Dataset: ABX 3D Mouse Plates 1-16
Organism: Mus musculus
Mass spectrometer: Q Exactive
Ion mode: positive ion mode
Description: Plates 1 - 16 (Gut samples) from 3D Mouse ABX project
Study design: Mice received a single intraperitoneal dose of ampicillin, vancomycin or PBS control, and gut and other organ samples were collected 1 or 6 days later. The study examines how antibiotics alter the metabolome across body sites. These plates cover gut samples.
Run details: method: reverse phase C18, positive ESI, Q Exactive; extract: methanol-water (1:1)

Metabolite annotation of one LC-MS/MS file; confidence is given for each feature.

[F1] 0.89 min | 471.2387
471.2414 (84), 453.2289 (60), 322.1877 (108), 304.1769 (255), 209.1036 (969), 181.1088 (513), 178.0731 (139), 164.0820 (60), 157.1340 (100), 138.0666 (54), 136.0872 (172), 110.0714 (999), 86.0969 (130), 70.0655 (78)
Fragment formulas: 304.1769 C15H22N5O2+, 209.1036 C9H13N4O2+, 181.1088 C8H13N4O+, 178.0731 C7H8N5O+, 136.0872 C7H10N3+, 110.0714 C5H8N3+. C20H35N6O5S+; most likely C20H34N6O5S as [M+H]+. No structure assigned.
Ranked candidates for C20H34N6O5S [M+H]+: CSCCC(NC(=O)C(CC(C)C)NC(=O)C(C)NC(=O)C(N)Cc1cnc[nH]1)C(=O)O (in silico) (10%) | CCC(C)C(NC(=O)C(C)NC(=O)C(N)Cc1cnc[nH]1)C(=O)NC(CCSC)C(=O)O (in silico) (5%) | not listed (85%)

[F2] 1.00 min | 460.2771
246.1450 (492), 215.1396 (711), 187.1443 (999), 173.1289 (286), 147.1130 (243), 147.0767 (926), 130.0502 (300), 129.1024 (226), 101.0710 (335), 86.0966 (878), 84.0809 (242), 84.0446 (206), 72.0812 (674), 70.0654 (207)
Assigned ions: 187.1443 C9H19N2O2+, 147.0767 C5H11N2O3+, 86.0966 C5H12N+. Composition C20H38N5O7+; not identified further.

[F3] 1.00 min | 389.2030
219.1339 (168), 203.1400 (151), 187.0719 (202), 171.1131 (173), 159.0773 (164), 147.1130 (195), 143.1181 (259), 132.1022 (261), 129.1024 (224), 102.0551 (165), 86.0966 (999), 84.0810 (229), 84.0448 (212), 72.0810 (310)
Fragment formulas: 143.1181 C7H15N2O+, 132.1022 C6H14NO2+, 129.1024 C6H13N2O+, 86.0966 C5H12N+, 84.0810 C5H10N+, 72.0810 C4H10N+. C16H29N4O7+; most likely C16H28N4O7 as [M+H]+. No structure assigned.
Ranked candidates for C16H28N4O7 [M+H]+: Gln-Glu-Ile, CCC(C)C(NC(=O)C(CCC(=O)O)NC(=O)C(N)CCC(N)=O)C(=O)O (6%) | Glu-Gln-Ile, CCC(C)C(NC(=O)C(CCC(N)=O)NC(=O)C(N)CCC(=O)O)C(=O)O (4%) | not listed (90%)

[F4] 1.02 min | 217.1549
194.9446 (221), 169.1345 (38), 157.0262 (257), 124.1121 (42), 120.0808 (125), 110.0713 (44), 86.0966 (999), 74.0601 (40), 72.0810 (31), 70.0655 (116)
Fragments: 120.0808 C8H10N+, 86.0966 C5H12N+. C10H21N2O3+; most likely C10H20N2O3 as [M+H]+. No structure assigned. Class: Carboxylic acids and derivatives.

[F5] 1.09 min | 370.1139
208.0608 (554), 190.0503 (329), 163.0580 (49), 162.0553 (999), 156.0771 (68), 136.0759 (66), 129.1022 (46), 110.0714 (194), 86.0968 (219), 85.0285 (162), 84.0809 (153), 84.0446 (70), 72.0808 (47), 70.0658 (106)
Assigned ions: 208.0608 C10H10NO4+, 162.0553 C9H8NO2+. C16H20NO9+; most likely C16H19NO9 as [M+H]+. No structure assigned.
Ranked candidates for C16H19NO9 [M+H]+: 7-hydroxy-2-oxindole-3-acetic acid beta-glucoside, O=C(O)CC1C(=O)Nc2c(OC3OC(CO)C(O)C(O)C3O)cccc21 (22%) | not listed (78%)
